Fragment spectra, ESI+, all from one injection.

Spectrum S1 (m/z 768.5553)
131.0850	5	C10H11+
133.0996	4
184.0725	32	C5H15NO4P+
203.1760	5
267.2720	4
339.2936	6
341.3053	13	C21H41O3+
342.3049	11
420.9684	4
627.5361	100	C41H71O4+
628.5384	43
629.5333	6
630.5458	4
707.5027	4	C41H72O7P+ loss of C2H7NO
765.5659	4
766.5225	7
766.5766	4
768.5548	45	C43H79NO8P+ (precursor)
-> Ion formula C43H79NO8P+; adduct and structure open. Likely class: Glycerophospholipids. RT = 685 s

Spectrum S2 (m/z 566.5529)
90.0521	3
155.1878	3
168.0656	3
252.2670	5	C17H34N+
264.2681	33	C18H34N+
265.2703	3
270.2810	3
282.2794	45	C18H36NO+
283.2849	6
300.2915	31
301.2866	6	C22H37+
310.3153	5
418.8400	3
548.4644	3
548.5359	15	C36H70NO2+ loss of H2O
549.5421	6
563.9022	3
566.5542	100	C36H72NO3+ (precursor)
-> [M+H]+ of Cer 18:1;O2/18:0, C36H71NO3 (rule-based lipid annotation). RT = 686 s

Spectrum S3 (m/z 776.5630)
86.0946	6
124.9951	4
146.9816	6
184.0365	3
184.0736	100	C5H15NO4P+
294.3135	4
307.3036	3
385.2760	21	C28H35N+•
386.2773	11
387.2888	4	C25H39O3+
392.2931	6
508.2763	8
597.4896	3
635.5415	3
693.9943	4
721.4747	4
774.5663	3
776.5599	24	C45H79NO7P+ (precursor)
-> Ion formula C45H79NO7P+; adduct and structure open. Likely class: Glycerophospholipids. RT = 692 s

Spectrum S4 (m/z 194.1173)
135.0439	29	C8H7O2+ loss of C3H9N
136.0522	5	C8H8O2+•
152.1174	7
176.0844	6
176.1137	5
194.1182	100	C11H16NO2+ (precursor)
-> Ion formula C11H16NO2+; adduct and structure open. RT = 685 s

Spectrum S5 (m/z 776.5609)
86.0947	4
119.0843	4	C9H11+
121.1015	7	C9H13+
124.9974	7
146.9832	7	C4H4O4P+
184.0724	100	C5H15NO4P+
307.3025	8
385.2744	42	C25H37O3+
386.2775	11
388.3030	4
390.2685	4
392.2914	11	C20H43NO4P+
393.2904	4
448.3202	5
508.2859	4
635.5352	11
694.0172	6
776.5561	29	C45H79NO7P+ (precursor)
-> Ion formula C45H79NO7P+; adduct and structure open. Likely class: Glycerophospholipids. RT = 693 s

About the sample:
Organism: Mus musculus
Acquired on: maXis
Study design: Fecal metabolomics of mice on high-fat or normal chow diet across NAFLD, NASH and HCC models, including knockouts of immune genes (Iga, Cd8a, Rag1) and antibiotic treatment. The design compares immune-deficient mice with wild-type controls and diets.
Extract: ethanol-water (9:1)
Strain: C57Bl/6
Treatment: high-fat diet
Material: feces
Antibiotics: none
Method: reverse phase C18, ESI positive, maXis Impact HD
Health: NASH, obesity, no IgA
Time: 6 months
Genotype: Iga knockout
Dataset: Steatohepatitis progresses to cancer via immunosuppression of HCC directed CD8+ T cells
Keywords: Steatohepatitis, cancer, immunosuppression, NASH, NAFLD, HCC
